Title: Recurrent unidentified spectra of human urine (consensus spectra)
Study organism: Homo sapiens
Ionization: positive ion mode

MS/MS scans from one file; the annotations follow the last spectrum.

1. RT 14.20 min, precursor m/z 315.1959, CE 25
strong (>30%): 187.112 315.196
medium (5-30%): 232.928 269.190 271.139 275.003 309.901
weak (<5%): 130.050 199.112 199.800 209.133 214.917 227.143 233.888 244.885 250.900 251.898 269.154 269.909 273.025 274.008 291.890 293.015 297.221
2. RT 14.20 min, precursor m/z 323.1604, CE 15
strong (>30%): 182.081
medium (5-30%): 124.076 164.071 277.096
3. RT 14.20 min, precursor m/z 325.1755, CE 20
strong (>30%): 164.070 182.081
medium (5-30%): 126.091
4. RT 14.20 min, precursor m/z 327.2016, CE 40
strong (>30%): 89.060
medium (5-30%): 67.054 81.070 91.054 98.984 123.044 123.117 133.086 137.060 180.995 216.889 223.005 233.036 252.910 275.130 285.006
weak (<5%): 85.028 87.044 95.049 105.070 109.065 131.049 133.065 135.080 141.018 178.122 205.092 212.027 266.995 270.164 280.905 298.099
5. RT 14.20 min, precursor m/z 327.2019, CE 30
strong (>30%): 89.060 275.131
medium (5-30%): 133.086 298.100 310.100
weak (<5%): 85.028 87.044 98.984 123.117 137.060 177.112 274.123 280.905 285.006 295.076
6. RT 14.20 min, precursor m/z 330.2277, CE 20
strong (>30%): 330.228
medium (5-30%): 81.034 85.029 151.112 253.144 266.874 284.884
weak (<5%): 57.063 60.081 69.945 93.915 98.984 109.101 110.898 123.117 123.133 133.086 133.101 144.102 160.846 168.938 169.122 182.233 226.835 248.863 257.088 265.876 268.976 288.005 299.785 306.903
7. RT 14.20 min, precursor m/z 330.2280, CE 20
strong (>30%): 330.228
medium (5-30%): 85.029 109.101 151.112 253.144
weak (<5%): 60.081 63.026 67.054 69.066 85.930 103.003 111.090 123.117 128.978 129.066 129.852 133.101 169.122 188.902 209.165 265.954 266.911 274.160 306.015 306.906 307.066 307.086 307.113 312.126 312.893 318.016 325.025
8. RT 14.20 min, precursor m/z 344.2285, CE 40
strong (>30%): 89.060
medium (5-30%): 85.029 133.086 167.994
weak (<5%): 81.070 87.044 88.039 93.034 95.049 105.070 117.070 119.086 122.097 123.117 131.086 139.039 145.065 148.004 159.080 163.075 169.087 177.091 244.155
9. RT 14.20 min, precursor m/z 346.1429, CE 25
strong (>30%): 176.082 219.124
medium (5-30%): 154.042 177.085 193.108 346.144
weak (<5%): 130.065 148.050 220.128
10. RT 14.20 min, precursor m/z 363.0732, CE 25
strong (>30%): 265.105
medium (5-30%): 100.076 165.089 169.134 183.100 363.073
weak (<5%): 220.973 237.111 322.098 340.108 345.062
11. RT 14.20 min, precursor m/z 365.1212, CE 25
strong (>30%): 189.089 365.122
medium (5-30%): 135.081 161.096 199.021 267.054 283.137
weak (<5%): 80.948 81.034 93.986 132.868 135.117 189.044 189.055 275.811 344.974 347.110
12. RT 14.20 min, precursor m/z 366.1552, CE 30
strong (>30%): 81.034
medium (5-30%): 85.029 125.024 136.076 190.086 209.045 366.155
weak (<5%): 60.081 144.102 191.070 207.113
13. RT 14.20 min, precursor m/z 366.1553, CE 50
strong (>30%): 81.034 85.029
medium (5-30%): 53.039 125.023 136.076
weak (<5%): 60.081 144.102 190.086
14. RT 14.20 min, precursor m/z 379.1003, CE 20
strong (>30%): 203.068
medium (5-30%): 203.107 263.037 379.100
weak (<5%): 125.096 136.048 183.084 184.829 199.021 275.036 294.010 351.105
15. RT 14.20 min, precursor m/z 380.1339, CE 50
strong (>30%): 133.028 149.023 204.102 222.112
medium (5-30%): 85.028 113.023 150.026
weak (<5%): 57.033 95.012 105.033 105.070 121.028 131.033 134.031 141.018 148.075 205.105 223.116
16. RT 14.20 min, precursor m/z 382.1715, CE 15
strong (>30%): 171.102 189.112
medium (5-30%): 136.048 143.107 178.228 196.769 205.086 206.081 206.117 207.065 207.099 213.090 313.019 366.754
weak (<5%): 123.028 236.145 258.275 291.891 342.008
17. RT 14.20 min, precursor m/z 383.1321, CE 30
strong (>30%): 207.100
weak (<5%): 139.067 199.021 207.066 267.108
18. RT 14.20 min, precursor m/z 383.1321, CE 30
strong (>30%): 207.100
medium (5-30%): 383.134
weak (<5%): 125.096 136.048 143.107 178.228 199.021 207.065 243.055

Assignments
1 (315.1959): Ion C20H27O3+, likely [M+H]+ of C20H26O3; structure open. Class: Prenol lipids. (p = 0.94).
Peak assignments: 315.196 precursor; 269.190 C19H25O+ (loss of CH2O2); 227.143 C16H19O+ (loss of C4H8O2); 199.112 C14H15O+; 187.112 C13H15O+
Ranked candidates for C20H26O3 [M+H]+: CC(C)c1ccc2c(c1)C(=O)CC1C(C)(C(=O)O)CCCC21C 0.34; CC(C)c1ccc2c(c1)C(=O)CC1C(C)(OC=O)CCCC21C 0.04; other 0.62
2 (323.1604): Best ion formula, uncertain: C16H23N2O5+.
Peak assignments: 182.081 C9H12NO3+; 164.071 C9H10NO2+; 124.076 C7H10NO+
3 (325.1755): The ion is C16H25N2O5+.
Peak assignments: 182.081 C9H12NO3+; 164.070 C9H10NO2+; 126.091 C7H12NO+
4 (327.2016): C14H30O8, seen as [M+H]+; assigned to heptaethylene glycol, OCCOCCOCCOCCOCCOCCOCCO. Class: Organooxygen compounds.
Peak assignments: 141.018 C6H5O4+; 137.060 C8H9O2+; 135.080 C9H11O+; 133.086 C6H13O3+; 133.065 C9H9O+; 123.117 C9H15+; 123.044 C7H7O2+; 105.070 C8H9+; 91.054 C7H7+; 89.060 C4H9O2+; 87.044 C4H7O2+; 81.070 C6H9+; 67.054 C5H7+
Ranked candidates for C14H30O8 [M+H]+: heptaethylene glycol, OCCOCCOCCOCCOCCOCCOCCO 1.00; other 0.00
5 (327.2019): [M+H]+ of C14H30O8: heptaethylene glycol, OCCOCCOCCOCCOCCOCCOCCO, or an isomer much like it. Class: Organooxygen compounds.
Peak assignments: 133.086 C6H13O3+; 89.060 C4H9O2+
Ranked candidates for C14H30O8 [M+H]+: heptaethylene glycol, OCCOCCOCCOCCOCCOCCOCCO 0.48; other 0.52
6 (330.2277): acylcarnitine; CAR 10:1;O; C17H31NO5; [M+H]+.
Peak assignments: 330.228 precursor; 253.144 C14H21O4+ (loss of C3H11NO); 169.122 C10H17O2+; 151.112 C10H15O+; 144.102 C7H14NO2+; 133.101 C10H13+; 123.117 C9H15+; 109.101 C8H13+; 85.029 C4H5O2+; 81.034 C5H5O+; 60.081 C3H10N+
7 (330.2280): [M+H]+ of CAR 10:1;O, C17H31NO5 (rule-based lipid annotation).
Peak assignments: 330.228 precursor; 253.144 C14H21O4+ (loss of C3H11NO); 169.122 C10H17O2+; 151.112 C10H15O+; 133.101 C10H13+; 123.117 C9H15+; 109.101 C8H13+; 103.003 C3H3O4+; 85.029 C4H5O2+; 67.054 C5H7+; 60.081 C3H10N+
8 (344.2285): C14H30O8, seen as [M+NH4]+; assigned to heptaethylene glycol, OCCOCCOCCOCCOCCOCCOCCO. (p = 0.92).
Peak assignments: 133.086 C6H13O3+; 131.086 C10H11+; 117.070 C9H9+; 89.060 C4H9O2+; 85.029 C4H5O2+
Ranked candidates for C14H30O8 [M+NH4]+: heptaethylene glycol, OCCOCCOCCOCCOCCOCCOCCO 0.92; other 0.08
9 (346.1429): Ion C17H21ClN5O+, likely [M+H]+ of C17H20ClN5O; structure open. Class: Triazines.
Peak assignments: 346.144 precursor; 219.124 C11H15N4O+; 193.108 C9H13N4O+; 176.082 C9H10N3O+; 154.042 C8H9ClN+
Ranked candidates for C17H20ClN5O [M+H]+: O=c1n(CCCNCCNc2cccc(Cl)c2)nc2ccccn12 0.49; O=c1n(CCCNCCNc2ccc(Cl)cc2)nc2ccccn12 (in silico) 0.03; other 0.48
10 (363.0732): Ion C12H20NaO9S+, likely [M+Na]+ of C12H20O9S; structure open. (p = 0.98).
Peak assignments: 363.073 precursor; 345.062 C12H18NaO8S+ (loss of H2O); 265.105 C12H18NaO5+ (loss of H2O4S); 183.100 C8H16NaO3+; 165.089 C8H14NaO2+
11 (365.1212): The ion is C16H22NaO8+. (p = 0.98).
Peak assignments: 365.122 precursor; 199.021 C6H8NaO6+; 189.089 C10H14NaO2+; 161.096 C11H13O+; 135.081 C9H11O+; 81.034 C5H5O+
12 (366.1552): The ion is C18H24NO7+. (p = 0.96).
Peak assignments: 366.155 precursor; 209.045 C10H9O5+; 190.086 C11H12NO2+; 144.102 C7H14NO2+; 136.076 C8H10NO+; 125.024 C6H5O3+; 85.029 C4H5O2+; 81.034 C5H5O+
13 (366.1553): The ion is C18H24NO7+. (p = 0.96).
Peak assignments: 190.086 C11H12NO2+; 144.102 C7H14NO2+; 136.076 C8H10NO+; 125.023 C6H5O3+; 85.029 C4H5O2+; 81.034 C5H5O+; 60.081 C3H10N+; 53.039 C4H5+
14 (379.1003): Ion C16H20NaO9+, likely [M+Na]+ of C16H20O9; structure open.
Peak assignments: 379.100 precursor; 263.037 C7H12NaO9+; 203.107 C13H15O2+; 203.068 C10H12NaO3+; 199.021 C6H8NaO6+
15 (380.1339): The ion is C18H22NO8+.
Peak assignments: 222.112 C12H16NO3+; 204.102 C12H14NO2+; 149.023 C8H5O3+; 133.028 C8H5O2+; 113.023 C5H5O3+; 85.028 C4H5O2+
16 (382.1715): Ion C15H28NO10+, likely [M+NH4]+ of C15H24O10; structure open.
Peak assignments: 207.065 C11H11O4+; 206.117 C12H16NO2+; 206.081 C11H12NO3+; 205.086 C12H13O3+; 189.112 C9H17O4+; 171.102 C9H15O3+; 143.107 C8H15O2+; 123.028 C3H7O5+
17 (383.1321): Ion C16H24NaO9+, likely [M+Na]+ of C16H24O9; structure open.
Peak assignments: 207.100 C10H16NaO3+; 207.066 C11H11O4+
Ranked candidates for C16H24O9 [M+Na]+: CC(=CC1C(C(=O)OC2OC(C(=O)O)C(O)C(O)C2O)C1(C)C)CO 0.12; other 0.88
18 (383.1321): Ion C16H24NaO9+, likely [M+Na]+ of C16H24O9; structure open. (p = 0.96).
Peak assignments: 383.134 precursor; 207.100 C10H16NaO3+
Ranked candidates for C16H24O9 [M+Na]+: CC(=CC1C(C(=O)OC2OC(C(=O)O)C(O)C(O)C2O)C1(C)C)CO 0.11; other 0.89
